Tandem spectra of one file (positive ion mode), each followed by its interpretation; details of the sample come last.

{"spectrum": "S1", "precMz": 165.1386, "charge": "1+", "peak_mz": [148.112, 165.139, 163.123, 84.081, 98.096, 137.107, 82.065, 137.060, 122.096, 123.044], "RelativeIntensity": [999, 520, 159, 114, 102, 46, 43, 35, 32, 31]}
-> The ion is C10H17N2+. Retention 460 s.
Fragment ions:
  165.139 precursor
  148.112 C10H14N+ (NH3 lost)
  137.107 C8H13N2+ (C2H4 lost)
  98.096 C6H12N+ (C4H5N lost)
  84.081 C5H10N+ (C5H7N lost)
  82.065 C5H8N+ (C5H9N lost)

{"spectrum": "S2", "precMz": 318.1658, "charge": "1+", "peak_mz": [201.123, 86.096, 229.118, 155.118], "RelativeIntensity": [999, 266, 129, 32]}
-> Likely formula C13H23N3O6 ([M+H]+, ion C13H24N3O6+). Likely class: Polypeptides. Retention 462 s.
Ranked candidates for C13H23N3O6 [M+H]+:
  Asp-Ile-Ala, CCC(C)C(NC(=O)C(N)CC(=O)O)C(=O)NC(C)C(=O)O (0.12)
  Asp-Leu-Ala, CC(C)CC(NC(=O)C(N)CC(=O)O)C(=O)NC(C)C(=O)O (0.11)
  not listed (0.77)
Fragment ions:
  229.118 C10H17N2O4+ (C3H7NO2 lost)
  201.123 C9H17N2O3+ (C4H7NO3 lost)
  86.096 C5H12N+

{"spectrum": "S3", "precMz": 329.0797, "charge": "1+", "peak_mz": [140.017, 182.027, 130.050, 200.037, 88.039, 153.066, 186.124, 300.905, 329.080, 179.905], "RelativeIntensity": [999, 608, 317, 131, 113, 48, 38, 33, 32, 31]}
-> Likely formula C13H16N2O6S ([M+H]+, ion C13H17N2O6S+). Likely class: Carboxylic acids and derivatives. Retention 457 s.
Ranked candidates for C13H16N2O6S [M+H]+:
  CC(=O)Nc1ccc(O)c(S(=O)CC(NC(C)=O)C(=O)O)c1 (in silico) (0.14)
  not listed (0.86)
Fragment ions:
  329.080 precursor
  200.037 C8H10NO3S+ (C5H7NO3 lost)
  182.027 C8H8NO2S+ (C5H9NO4 lost)
  153.066 C7H9N2O2+ (C6H8O4S lost)
  140.017 C6H6NOS+ (C7H11NO5 lost)
  130.050 C5H8NO3+ (C8H9NO3S lost)
  88.039 C3H6NO2+

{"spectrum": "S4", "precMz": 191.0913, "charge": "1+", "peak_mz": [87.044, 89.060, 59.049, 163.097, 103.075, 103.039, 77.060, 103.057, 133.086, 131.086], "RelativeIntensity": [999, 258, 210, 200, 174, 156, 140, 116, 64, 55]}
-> The ion is C8H15O5+. Retention 454 s.
Fragment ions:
  163.097 C7H15O4+ (CO lost)
  133.086 C6H13O3+ (C2H2O2 lost)
  103.075 C5H11O2+ (C3H4O3 lost)
  103.039 C4H7O3+ (C4H8O2 lost)
  89.060 C4H9O2+ (C4H6O3 lost)
  87.044 C4H7O2+ (C4H8O3 lost)
  77.060 C3H9O2+ (C5H6O3 lost)
  59.049 C3H7O+ (C5H8O4 lost)

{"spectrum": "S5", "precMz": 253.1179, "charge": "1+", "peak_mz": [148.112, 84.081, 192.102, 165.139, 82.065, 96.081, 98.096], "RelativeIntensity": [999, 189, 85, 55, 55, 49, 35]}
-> Ion formula probably C12H17N2O4+. Retention 460 s.
Fragment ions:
  192.102 C11H14NO2+ (CH3NO2 lost)
  165.139 C10H17N2+ (C2O4 lost)
  148.112 C10H14N+ (C2H3NO4 lost)
  96.081 C6H10N+ (C6H7NO4 lost)
  84.081 C5H10N+ (C7H7NO4 lost)
  82.065 C5H8N+ (C7H9NO4 lost)

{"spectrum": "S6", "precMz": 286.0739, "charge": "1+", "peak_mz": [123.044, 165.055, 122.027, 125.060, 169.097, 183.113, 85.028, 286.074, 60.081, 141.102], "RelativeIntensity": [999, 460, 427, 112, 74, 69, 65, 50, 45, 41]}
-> Likely formula C12H15NO5S ([M+H]+, ion C12H16NO5S+). Retention 471 s.
Ranked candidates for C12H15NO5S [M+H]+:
  O=C(O)C(CS)NC(Cc1ccc(O)cc1)C(=O)O (0.13)
  NC(CSC(CC(=O)O)c1ccc(O)cc1)C(=O)O (in silico) (0.13)
  not listed (0.74)
Fragment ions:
  286.074 precursor
  165.055 C9H9O3+ (C3H7NO2S lost)
  125.060 C7H9O2+ (C5H7NO3S lost)
  123.044 C7H7O2+ (C5H9NO3S lost)
  122.027 C3H8NO2S+ (C9H8O3 lost)
  85.028 C4H5O2+
  60.081 C3H10N+

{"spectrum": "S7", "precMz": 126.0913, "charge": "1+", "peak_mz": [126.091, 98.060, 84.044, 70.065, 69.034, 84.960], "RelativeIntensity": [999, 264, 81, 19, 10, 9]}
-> The ion is C7H12NO+. May be an in-source fragment. Retention 468 s.
Fragment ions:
  126.091 precursor
  98.060 C5H8NO+ (C2H4 lost)
  84.044 C4H6NO+ (C3H6 lost)
  70.065 C4H8N+ (C3H4O lost)

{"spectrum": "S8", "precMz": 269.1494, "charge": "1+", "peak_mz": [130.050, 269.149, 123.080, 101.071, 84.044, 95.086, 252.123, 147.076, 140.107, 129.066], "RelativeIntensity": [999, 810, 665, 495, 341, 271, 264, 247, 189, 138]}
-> Likely formula C13H20N2O4 ([M+H]+, ion C13H21N2O4+). Likely class: Carboxylic acids and derivatives. Retention 459 s.
Fragment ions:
  269.149 precursor
  252.123 C13H18NO4+ (NH3 lost)
  147.076 C5H11N2O3+ (C8H10O lost)
  140.107 C8H14NO+ (C5H7NO3 lost)
  130.050 C5H8NO3+ (C8H13NO lost)
  129.066 C5H9N2O2+ (C8H12O2 lost)
  123.080 C8H11O+ (C5H10N2O3 lost)
  101.071 C4H9N2O+ (C9H12O3 lost)
  95.086 C7H11+ (C6H10N2O4 lost)
  84.044 C4H6NO+ (C9H15NO3 lost)

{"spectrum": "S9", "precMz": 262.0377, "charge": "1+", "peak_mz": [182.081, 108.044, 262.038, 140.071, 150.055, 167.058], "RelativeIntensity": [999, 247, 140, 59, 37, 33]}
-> Likely formula C9H11NO6S ([M+H]+, ion C9H12NO6S+). Likely class: Organic sulfuric acids and derivatives. Retention 462 s.
Ranked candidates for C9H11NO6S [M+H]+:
  (4-acetamido-2-methoxyphenyl) hydrogen sulfate, COc1cc(NC(C)=O)ccc1OS(=O)(=O)O (0.44)
  COc1ccc(NC(C)=O)cc1OS(=O)(=O)O (in silico) (0.08)
  not listed (0.48)
Fragment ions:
  262.038 precursor
  182.081 C9H12NO3+ (SO3 lost)
  140.071 C7H10NO2+ (C2H2O4S lost)
  108.044 C6H6NO+ (C3H6O5S lost)

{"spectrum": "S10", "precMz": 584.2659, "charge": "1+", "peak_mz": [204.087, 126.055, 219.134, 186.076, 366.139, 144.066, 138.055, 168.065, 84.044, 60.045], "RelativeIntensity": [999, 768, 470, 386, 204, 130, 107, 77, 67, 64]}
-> Likely formula C23H41N3O14 ([M+H]+, ion C23H42N3O14+). Retention 470 s.
Fragment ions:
  366.139 C14H24NO10+
  219.134 C9H19N2O4+
  204.087 C8H14NO5+
  186.076 C8H12NO4+
  168.065 C8H10NO3+
  144.066 C6H10NO3+
  138.055 C7H8NO2+
  126.055 C6H8NO2+
  84.044 C4H6NO+
  60.045 C2H6NO+

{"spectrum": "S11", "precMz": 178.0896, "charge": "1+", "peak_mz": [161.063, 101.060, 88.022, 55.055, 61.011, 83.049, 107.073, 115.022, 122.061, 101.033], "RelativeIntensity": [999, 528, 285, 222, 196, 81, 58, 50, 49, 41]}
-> The ion is C7H16NO2S+. Retention 465 s.
Ranked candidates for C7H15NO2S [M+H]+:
  5-(2-aminoethylsulfanyl)pentanoic acid, NCCSCCCCC(=O)O (0.45)
  4-(2-aminoethylsulfanyl)pentanoic acid, CC(CCC(=O)O)SCCN (0.04)
  not listed (0.51)
Fragment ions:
  161.063 C7H13O2S+ (NH3 lost)
  115.022 C5H7OS+ (C2H9NO lost)
  101.060 C5H9O2+ (C2H7NS lost)
  88.022 C3H6NS+ (C4H10O2 lost)
  83.049 C5H7O+ (C2H9NOS lost)
  61.011 C2H5S+ (C5H11NO2 lost)
  55.055 C4H7+ (C3H9NO2S lost)

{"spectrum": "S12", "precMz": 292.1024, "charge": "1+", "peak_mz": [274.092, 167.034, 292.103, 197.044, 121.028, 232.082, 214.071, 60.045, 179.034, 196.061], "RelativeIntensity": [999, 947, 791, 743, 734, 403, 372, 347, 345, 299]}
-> The ion is C11H18NO8+. Likely class: Organooxygen compounds. Retention 470 s.
Fragment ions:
  292.103 precursor
  274.092 C11H16NO7+ (H2O lost)
  232.082 C9H14NO6+ (C2H4O2 lost)
  214.071 C9H12NO5+ (C2H6O3 lost)
  197.044 C9H9O5+ (C2H9NO3 lost)
  196.061 C9H10NO4+ (C2H8O4 lost)
  179.034 C9H7O4+ (C2H11NO4 lost)
  167.034 C8H7O4+ (C3H11NO4 lost)
  121.028 C7H5O2+ (C4H13NO6 lost)
  60.045 C2H6NO+

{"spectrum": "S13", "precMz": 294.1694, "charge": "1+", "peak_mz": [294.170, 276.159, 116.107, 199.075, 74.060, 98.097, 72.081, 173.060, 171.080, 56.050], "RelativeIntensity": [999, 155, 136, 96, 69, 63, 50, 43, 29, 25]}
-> The ion is C16H24NO4+. Retention 458 s.
Fragment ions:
  294.170 precursor
  276.159 C16H22NO3+ (H2O lost)
  199.075 C13H11O2+ (C3H13NO2 lost)
  116.107 C6H14NO+ (C10H10O3 lost)
  98.097 C6H12N+ (C10H12O4 lost)
  74.060 C3H8NO+
  72.081 C4H10N+
  56.050 C3H6N+

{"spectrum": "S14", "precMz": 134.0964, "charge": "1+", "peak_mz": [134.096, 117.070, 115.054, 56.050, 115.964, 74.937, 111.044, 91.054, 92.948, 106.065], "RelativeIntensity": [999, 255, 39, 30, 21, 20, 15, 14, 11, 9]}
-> The ion is C9H12N+. Retention 473 s.
Fragment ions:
  134.096 precursor
  117.070 C9H9+ (NH3 lost)
  91.054 C7H7+ (C2H5N lost)
  56.050 C3H6N+ (C6H6 lost)

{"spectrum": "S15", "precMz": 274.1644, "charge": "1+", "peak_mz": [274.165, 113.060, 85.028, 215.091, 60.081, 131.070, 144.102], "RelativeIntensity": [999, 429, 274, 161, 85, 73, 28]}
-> [M+H]+ of CAR 6:1;O, C13H23NO5 (rule-based lipid annotation). Retention 464 s.
Fragment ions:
  274.165 precursor
  215.091 C10H15O5+ (C3H9N lost)
  144.102 C7H14NO2+ (C6H10O3 lost)
  131.070 C6H11O3+ (C7H13NO2 lost)
  113.060 C6H9O2+ (C7H15NO3 lost)
  85.028 C4H5O2+ (C9H19NO3 lost)
  60.081 C3H10N+

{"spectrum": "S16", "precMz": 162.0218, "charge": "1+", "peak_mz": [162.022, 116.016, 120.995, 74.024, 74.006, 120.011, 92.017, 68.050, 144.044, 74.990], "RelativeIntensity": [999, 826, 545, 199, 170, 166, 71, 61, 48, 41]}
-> The ion is C5H8NO3S+. Likely class: Carboxylic acids and derivatives. Retention 464 s.
Fragment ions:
  162.022 precursor
  120.995 C3H5O3S+ (C2H3N lost)
  120.011 C3H6NO2S+ (C2H2O lost)
  116.016 C4H6NOS+ (CH2O2 lost)
  92.017 C2H6NOS+ (C3H2O2 lost)
  74.990 C2H3OS+ (C3H5NO2 lost)
  74.024 C2H4NO2+ (C3H4OS lost)
  74.006 C2H4NS+ (C3H4O3 lost)
  68.050 C4H6N+ (CH2O3S lost)

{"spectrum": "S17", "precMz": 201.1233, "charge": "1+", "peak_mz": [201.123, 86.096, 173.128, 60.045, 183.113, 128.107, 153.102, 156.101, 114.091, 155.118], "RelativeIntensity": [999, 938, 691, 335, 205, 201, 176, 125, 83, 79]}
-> The ion is C9H17N2O3+. Likely class: Carboxylic acids and derivatives. May be an in-source fragment. Retention 464 s.
Fragment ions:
  201.123 precursor
  183.113 C9H15N2O2+ (H2O lost)
  173.128 C8H17N2O2+ (CO lost)
  156.101 C8H14NO2+ (CH3NO lost)
  155.118 C8H15N2O+ (CH2O2 lost)
  153.102 C8H13N2O+ (CH4O2 lost)
  128.107 C7H14NO+ (C2H3NO2 lost)
  114.091 C6H12NO+ (C3H5NO2 lost)
  86.096 C5H12N+ (C4H5NO3 lost)
  60.045 C2H6NO+ (C7H11NO2 lost)

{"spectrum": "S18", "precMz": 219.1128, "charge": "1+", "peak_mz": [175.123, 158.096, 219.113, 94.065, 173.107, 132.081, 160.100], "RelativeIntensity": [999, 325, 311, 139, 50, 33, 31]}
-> The ion is C12H15N2O2+. Retention 465 s.
Fragment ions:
  219.113 precursor
  175.123 C11H15N2+ (CO2 lost)
  173.107 C11H13N2+ (CH2O2 lost)
  158.096 C11H12N+ (CH3NO2 lost)
  94.065 C6H8N+ (C6H7NO2 lost)

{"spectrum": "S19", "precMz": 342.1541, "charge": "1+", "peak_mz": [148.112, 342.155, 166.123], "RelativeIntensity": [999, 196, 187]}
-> The ion is C16H24NO7+. Likely class: Organooxygen compounds. Retention 466 s.
Fragment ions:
  342.155 precursor
  166.123 C10H16NO+ (C6H8O6 lost)
  148.112 C10H14N+ (C6H10O7 lost)

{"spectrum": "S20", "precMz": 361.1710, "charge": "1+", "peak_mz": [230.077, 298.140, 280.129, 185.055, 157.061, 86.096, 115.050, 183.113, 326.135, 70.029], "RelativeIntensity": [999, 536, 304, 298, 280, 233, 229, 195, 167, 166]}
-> Likely formula C14H24N4O7 ([M+H]+, ion C14H25N4O7+). Retention 463 s.
Fragment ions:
  326.135 C14H20N3O6+ (H2O + NH3 lost)
  298.140 C13H20N3O5+ (CH5NO2 lost)
  280.129 C13H18N3O4+ (CH7NO3 lost)
  230.077 C8H12N3O5+ (C6H13NO2 lost)
  185.055 C7H9N2O4+ (C7H16N2O3 lost)
  183.113 C9H15N2O2+ (C5H10N2O5 lost)
  157.061 C6H9N2O3+
  115.050 C4H7N2O2+
  86.096 C5H12N+
  70.029 C3H4NO+

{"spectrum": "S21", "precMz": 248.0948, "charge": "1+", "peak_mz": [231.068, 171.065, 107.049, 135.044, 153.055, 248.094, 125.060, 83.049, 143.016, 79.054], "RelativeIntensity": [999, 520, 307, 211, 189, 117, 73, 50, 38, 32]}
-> The ion is C10H18NO4S+. Retention 461 s.
Fragment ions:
  248.094 precursor
  231.068 C10H15O4S+ (NH3 lost)
  171.065 C8H11O4+ (C2H7NS lost)
  153.055 C8H9O3+ (C2H9NOS lost)
  135.044 C8H7O2+ (C2H11NO2S lost)
  125.060 C7H9O2+ (C3H9NO2S lost)
  107.049 C7H7O+ (C3H11NO3S lost)
  83.049 C5H7O+ (C5H11NO3S lost)

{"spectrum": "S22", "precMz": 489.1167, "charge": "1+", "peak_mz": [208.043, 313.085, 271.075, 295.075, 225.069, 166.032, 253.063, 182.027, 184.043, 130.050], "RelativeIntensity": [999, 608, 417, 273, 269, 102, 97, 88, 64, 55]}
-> Likely formula C19H24N2O11S ([M+H]+, ion C19H25N2O11S+). Likely class: Carboxylic acids and derivatives. Retention 456 s.
Ranked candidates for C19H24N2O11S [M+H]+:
  CC(=O)Nc1ccc(O)c(SCC(NC(C)=O)C(=O)OC2OC(C(=O)O)C(O)C(O)C2O)c1 (in silico) (0.14)
  CC(=O)Nc1ccc(OC2OC(C(=O)O)C(O)C(O)C2O)c(SCC(NC(C)=O)C(=O)O)c1 (in silico) (0.09)
  not listed (0.77)
Fragment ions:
  313.085 C13H17N2O5S+ (C6H8O6 lost)
  295.075 C13H15N2O4S+ (C6H10O7 lost)
  271.075 C11H15N2O4S+
  208.043 C10H10NO2S+
  184.043 C8H10NO2S+
  182.027 C8H8NO2S+
  166.032 C8H8NOS+
  130.050 C5H8NO3+

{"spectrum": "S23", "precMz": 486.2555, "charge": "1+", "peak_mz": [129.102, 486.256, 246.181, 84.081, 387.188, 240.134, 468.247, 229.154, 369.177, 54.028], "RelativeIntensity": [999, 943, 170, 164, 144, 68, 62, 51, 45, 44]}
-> The ion is C21H36N5O8+. Retention 455 s.
Fragment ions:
  486.256 precursor
  468.247 C21H34N5O7+ (H2O lost)
  387.188 C16H27N4O7+ (C5H9NO lost)
  369.177 C16H25N4O6+ (C5H11NO2 lost)
  246.181 C11H24N3O3+
  240.134 C11H18N3O3+
  229.154 C11H21N2O3+
  129.102 C6H13N2O+
  84.081 C5H10N+

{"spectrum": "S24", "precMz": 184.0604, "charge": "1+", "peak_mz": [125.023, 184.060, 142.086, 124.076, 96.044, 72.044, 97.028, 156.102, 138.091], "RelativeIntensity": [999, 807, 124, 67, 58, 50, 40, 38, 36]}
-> The ion is C8H10NO4+. Retention 459 s.
Fragment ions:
  184.060 precursor
  125.023 C6H5O3+ (C2H5NO lost)
  97.028 C5H5O2+ (C3H5NO2 lost)
  96.044 C5H6NO+ (C3H4O3 lost)
  72.044 C3H6NO+ (C5H4O3 lost)

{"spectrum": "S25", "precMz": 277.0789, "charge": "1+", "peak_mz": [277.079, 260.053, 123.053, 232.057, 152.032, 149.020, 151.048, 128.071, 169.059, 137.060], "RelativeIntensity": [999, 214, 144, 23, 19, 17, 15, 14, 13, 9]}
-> Likely formula C11H14N2O5 ([M+Na]+, ion C11H14N2NaO5+). Retention 469 s.
Ranked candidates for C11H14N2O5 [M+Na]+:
  Cc1occc1C(=O)NC(CCC(N)=O)C(=O)O (0.13)
  5-amino-2-[[2-(furan-2-yl)acetyl]amino]-5-oxopentanoic acid, NC(=O)CCC(NC(=O)Cc1ccco1)C(=O)O (in silico) (0.12)
  not listed (0.75)
Fragment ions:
  277.079 precursor
  260.053 C11H11NNaO5+ (NH3 lost)
  232.057 C10H11NNaO4+ (CH3NO lost)
  169.059 C5H10N2NaO3+ (C6H4O2 lost)
  152.032 C5H7NNaO3+ (C6H7NO2 lost)
  151.048 C5H8N2NaO2+ (C6H6O3 lost)
  149.020 C6H6NaO3+ (C5H8N2O2 lost)
  137.060 C8H9O2+ (C3H5N2NaO3 lost)
  128.071 C6H10NO2+ (C5H4NNaO3 lost)
  123.053 C4H8N2NaO+ (C7H6O4 lost)

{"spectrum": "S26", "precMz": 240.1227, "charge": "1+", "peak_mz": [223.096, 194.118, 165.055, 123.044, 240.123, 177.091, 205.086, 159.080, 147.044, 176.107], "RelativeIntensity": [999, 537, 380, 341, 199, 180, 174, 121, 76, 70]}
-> The ion is C12H18NO4+. Likely class: Carboxylic acids and derivatives. Retention 466 s.
Fragment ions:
  240.123 precursor
  223.096 C12H15O4+ (NH3 lost)
  205.086 C12H13O3+ (H2O + NH3 lost)
  194.118 C11H16NO2+ (CH2O2 lost)
  177.091 C11H13O2+ (CH5NO2 lost)
  176.107 C11H14NO+ (CH2O2 + H2O lost)
  165.055 C9H9O3+ (C3H9NO lost)
  159.080 C11H11O+ (CH7NO3 lost)
  147.044 C9H7O2+ (C3H11NO2 lost)
  123.044 C7H7O2+ (C5H11NO2 lost)

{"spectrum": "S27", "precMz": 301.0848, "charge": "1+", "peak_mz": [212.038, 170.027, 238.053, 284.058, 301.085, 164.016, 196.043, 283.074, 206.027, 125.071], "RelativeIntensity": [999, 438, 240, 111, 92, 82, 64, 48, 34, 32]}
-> Likely formula C12H16N2O5S ([M+H]+, ion C12H17N2O5S+). Likely class: Carboxylic acids and derivatives. Retention 463 s.
Fragment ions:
  301.085 precursor
  284.058 C12H14NO5S+ (NH3 lost)
  283.074 C12H15N2O4S+ (H2O lost)
  238.053 C11H12NO3S+ (CH5NO2 lost)
  212.038 C9H10NO3S+ (C3H7NO2 lost)
  196.043 C9H10NO2S+ (C3H7NO3 lost)
  170.027 C7H8NO2S+ (C5H9NO3 lost)
  164.016 C8H6NOS+ (C4H11NO4 lost)

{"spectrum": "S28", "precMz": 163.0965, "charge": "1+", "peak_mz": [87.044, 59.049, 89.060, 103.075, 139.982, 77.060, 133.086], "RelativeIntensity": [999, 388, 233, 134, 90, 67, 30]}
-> The ion is C7H15O4+. Retention 454 s.
Fragment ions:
  103.075 C5H11O2+ (C2H4O2 lost)
  89.060 C4H9O2+ (C3H6O2 lost)
  87.044 C4H7O2+ (C3H8O2 lost)
  77.060 C3H9O2+ (C4H6O2 lost)
  59.049 C3H7O+ (C4H8O3 lost)

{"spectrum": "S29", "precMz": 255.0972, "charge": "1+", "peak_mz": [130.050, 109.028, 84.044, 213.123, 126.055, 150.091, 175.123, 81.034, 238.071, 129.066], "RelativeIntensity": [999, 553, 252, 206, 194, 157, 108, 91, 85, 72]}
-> The ion is C11H15N2O5+. Likely class: Carboxylic acids and derivatives. Retention 468 s.
Fragment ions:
  238.071 C11H12NO5+ (NH3 lost)
  150.091 C9H12NO+ (C2H3NO4 lost)
  130.050 C5H8NO3+ (C6H7NO2 lost)
  129.066 C5H9N2O2+ (C6H6O3 lost)
  126.055 C6H8NO2+ (C5H7NO3 lost)
  109.028 C6H5O2+ (C5H10N2O3 lost)
  84.044 C4H6NO+ (C7H9NO4 lost)
  81.034 C5H5O+ (C6H10N2O4 lost)

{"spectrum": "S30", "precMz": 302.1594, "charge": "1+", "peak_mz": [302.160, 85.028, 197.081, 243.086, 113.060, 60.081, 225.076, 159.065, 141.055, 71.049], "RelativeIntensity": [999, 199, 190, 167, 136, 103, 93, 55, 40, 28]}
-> Level 3: CAR 7:2;O2 | C14H23NO6 | [M+H]+. Retention 459 s.
Fragment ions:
  302.160 precursor
  243.086 C11H15O6+ (C3H9N lost)
  225.076 C11H13O5+ (C3H11NO lost)
  197.081 C10H13O4+ (C4H11NO2 lost)
  159.065 C7H11O4+ (C7H13NO2 lost)
  141.055 C7H9O3+ (C7H15NO3 lost)
  113.060 C6H9O2+ (C8H15NO4 lost)
  85.028 C4H5O2+
  71.049 C4H7O+
  60.081 C3H10N+

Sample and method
Source: Homo sapiens
Preparation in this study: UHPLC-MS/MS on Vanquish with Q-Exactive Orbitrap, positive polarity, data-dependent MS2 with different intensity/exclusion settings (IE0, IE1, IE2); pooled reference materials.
This injection: material: urine; treatment: nonsmokers; method: LC-MS/MS positive, data-dependent MS2 setting IE0
Data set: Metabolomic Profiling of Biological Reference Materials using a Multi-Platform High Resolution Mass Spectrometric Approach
Keywords: Metabolomics, Biofluid
